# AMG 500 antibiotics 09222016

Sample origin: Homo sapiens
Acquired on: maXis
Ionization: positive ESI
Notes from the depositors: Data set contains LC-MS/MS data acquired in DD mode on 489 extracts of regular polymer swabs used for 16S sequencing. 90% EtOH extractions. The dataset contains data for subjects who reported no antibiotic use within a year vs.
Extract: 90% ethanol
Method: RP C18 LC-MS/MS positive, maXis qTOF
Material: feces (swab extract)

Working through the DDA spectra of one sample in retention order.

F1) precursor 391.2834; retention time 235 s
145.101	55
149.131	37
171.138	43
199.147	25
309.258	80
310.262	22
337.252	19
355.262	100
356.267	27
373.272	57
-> Losses: H2O (water) to 373.272, H4O2 (two waters) to 355.262. C24H38O4, seen as [M+H]+. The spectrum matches 12-Ketolithocholic acid, CC(CCC(=O)O)C1CCC2C3CCC4CC(O)CCC4(C)C3CC(=O)C12C (MSI level 2). Stereochemistry is not determined. Belongs to Steroids and steroid derivatives.

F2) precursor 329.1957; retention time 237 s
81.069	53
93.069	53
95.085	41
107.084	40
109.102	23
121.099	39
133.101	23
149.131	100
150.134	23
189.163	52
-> C17H29O6+; most likely C17H28O6 as [M+H]+. No structure assigned.

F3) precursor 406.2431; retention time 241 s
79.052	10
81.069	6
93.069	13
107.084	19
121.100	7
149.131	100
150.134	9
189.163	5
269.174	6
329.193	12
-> Fragment formulas: 149.131 C11H17+, 93.069 C7H9+. C19H36NO8+; most likely C19H32O8 as [M+NH4]+. No structure assigned. Likely class: Carboxylic acids and derivatives.

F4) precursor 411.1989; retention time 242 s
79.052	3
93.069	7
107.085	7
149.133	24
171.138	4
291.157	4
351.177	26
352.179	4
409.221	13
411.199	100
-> Assigned ions: 149.133 C11H17+, 107.085 C8H11+, 93.069 C7H9+. C19H32NaO8+; most likely C19H32O8 as [M+Na]+. No structure assigned. Likely class: Carboxylic acids and derivatives.

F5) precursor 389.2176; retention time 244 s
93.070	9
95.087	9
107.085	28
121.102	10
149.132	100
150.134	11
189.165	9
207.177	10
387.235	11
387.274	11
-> Fragment formulas: 149.132 C11H17+, 107.085 C8H11+, 93.070 C7H9+. C19H33O8+; most likely C19H32O8 as [M+H]+. No structure assigned. Likely class: Carboxylic acids and derivatives.

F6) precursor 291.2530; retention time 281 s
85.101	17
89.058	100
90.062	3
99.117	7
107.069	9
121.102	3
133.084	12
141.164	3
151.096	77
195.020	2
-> Peaks explained: 151.096 C6H15O4+, 85.101 C6H13+. C16H35O4+; most likely C16H34O4 as [M+H]+. No structure assigned. Likely class: Organooxygen compounds.
Candidates for C16H34O4 [M+H]+, with the chance of each: 30% 2-[2-(2-decoxyethoxy)ethoxy]ethanol, CCCCCCCCCCOCCOCCOCCO; 16% 2-[2-[2-(8-methylnonoxy)ethoxy]ethoxy]ethanol, CC(C)CCCCCCCOCCOCCOCCO; 6% 2-[2-[2-(7-methylnonoxy)ethoxy]ethoxy]ethanol, CCC(C)CCCCCCOCCOCCOCCO; 6% 2-[2-[2-(3-methylnonoxy)ethoxy]ethoxy]ethanol, CCCCCCC(C)CCOCCOCCOCCO; 42% none of these

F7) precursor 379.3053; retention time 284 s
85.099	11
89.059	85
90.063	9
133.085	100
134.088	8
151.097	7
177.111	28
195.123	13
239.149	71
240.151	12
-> C20H43O6+; most likely C20H42O6 as [M+H]+. No structure assigned. Likely class: Organooxygen compounds.
Candidates for C20H42O6 [M+H]+, with the chance of each: 43% 2-[2-[2-[2-(2-decoxyethoxy)ethoxy]ethoxy]ethoxy]ethanol, CCCCCCCCCCOCCOCCOCCOCCOCCO; 17% CCCCCCCCC(C)OCCOCCOCCOCCOCCO; 4% CCCCCCC(C)CCOCCOCCOCCOCCOCCO; 36% none of these

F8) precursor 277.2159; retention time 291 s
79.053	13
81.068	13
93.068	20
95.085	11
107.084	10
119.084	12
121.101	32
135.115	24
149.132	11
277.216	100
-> Fragments: 135.115 C10H15+, 121.101 C9H13+, 79.053 C6H7+. Ion formula C18H29O2+; adduct and structure open.

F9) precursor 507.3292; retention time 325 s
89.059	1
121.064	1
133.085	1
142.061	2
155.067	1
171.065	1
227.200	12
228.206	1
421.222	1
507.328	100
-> Assigned ions: 227.200 C14H27O2+, 171.065 C8H11O4+, 155.067 C6H12NaO3+, 121.064 C8H9O+. C27H48NaO7+; most likely C27H48O7 as [M+Na]+. No structure assigned. Likely class: Benzene and substituted derivatives.
Candidates for C27H48O7 [M+Na]+, with the chance of each: 49% CCCCCCC(C)(C)c1ccc(OCCOCCOCCOCCOCCOCCO)cc1; 4% CCC(C)CCC(CC)c1ccc(OCCOCCOCCOCCOCCOCCO)cc1; 3% CCC(C)(C)CC(C)(C)c1ccc(OCCOCCOCCOCCOCCOCCO)cc1 (in silico); 44% none of these

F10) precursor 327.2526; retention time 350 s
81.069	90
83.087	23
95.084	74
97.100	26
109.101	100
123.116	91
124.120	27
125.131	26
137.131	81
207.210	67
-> Fragments: 123.116 C9H15+, 109.101 C8H13+, 81.069 C6H9+. C19H35O4+; most likely C19H34O4 as [M+H]+. No structure assigned.

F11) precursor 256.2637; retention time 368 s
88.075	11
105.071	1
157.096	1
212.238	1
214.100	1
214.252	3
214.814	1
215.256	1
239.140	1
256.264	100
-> Assigned ions: 214.252 C14H32N+, 88.075 C4H10NO+. C16H34NO+; most likely C16H33NO as [M+H]+. No structure assigned.
Candidates for C16H33NO [M+H]+, with the chance of each: 12% Palmitamide, CCCCCCCCCCCCCCCC(N)=O; 88% none of these

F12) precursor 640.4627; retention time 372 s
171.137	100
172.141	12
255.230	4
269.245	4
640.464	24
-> Fragment formulas: 269.245 C17H33O2+, 255.230 C16H31O2+, 171.137 C10H19O2+. C32H66NO11+; most likely C32H62O11 as [M+NH4]+. No structure assigned. Likely class: Fatty Acyls.
Candidates for C32H62O11 [M+NH4]+, with the chance of each: 49% CCCCCCCC(=O)OCCOCCOCCOCCOCCOCCOCCOCCOC(=O)CCCCCCC; 5% CCCCCCCC(=O)OCCOCCOCCOCCOCCOCCOCCOCCOC(=O)C(CC)CCCC; 46% none of these

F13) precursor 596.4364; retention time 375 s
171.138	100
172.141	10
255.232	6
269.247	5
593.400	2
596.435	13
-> Main product ions: 269.247 C17H33O2+, 171.138 C10H19O2+. C30H62NO10+; most likely C30H58O10 as [M+NH4]+. No structure assigned.
Candidates for C30H58O10 [M+NH4]+, with the chance of each: 52% CCCCCCCC(=O)OCCOCCOCCOCCOCCOCCOCCOC(=O)CCCCCCC; 22% CCCCCCCCCC(=O)OCCOCCOCCOCCOCCOCCOCCOC(=O)CCCCC; 4% CCCCCCCC(=O)OCCOCCOCCOCCOCCOCCOCCOC(=O)C(CC)CCCC; 22% none of these

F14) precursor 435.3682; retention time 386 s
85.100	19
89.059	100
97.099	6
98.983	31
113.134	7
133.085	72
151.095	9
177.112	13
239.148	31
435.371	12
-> Fragment formulas: 239.148 C10H23O6+, 151.095 C6H15O4+, 85.100 C6H13+. C24H51O6+; most likely C24H50O6 as [M+H]+. No structure assigned. Likely class: Organooxygen compounds.
Candidates for C24H50O6 [M+H]+, with the chance of each: 47% CCCCCCCCCCCCCCOCCOCCOCCOCCOCCO; 53% none of these

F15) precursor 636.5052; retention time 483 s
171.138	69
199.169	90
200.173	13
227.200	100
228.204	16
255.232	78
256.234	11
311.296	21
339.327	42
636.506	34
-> C34H70NO9+; most likely C34H66O9 as [M+NH4]+. No structure assigned.
Candidates for C34H66O9 [M+NH4]+, with the chance of each: 20% CCCCCCCCCCCCCC(=O)OCCOCCOCCOCCOCCOCCOC(=O)CCCCCCC (in silico); 3% CCCCCCCCCCCC(=O)OCCOCCOCCOCCOCCOCCOC(=O)CCCCCCCCC; 77% none of these
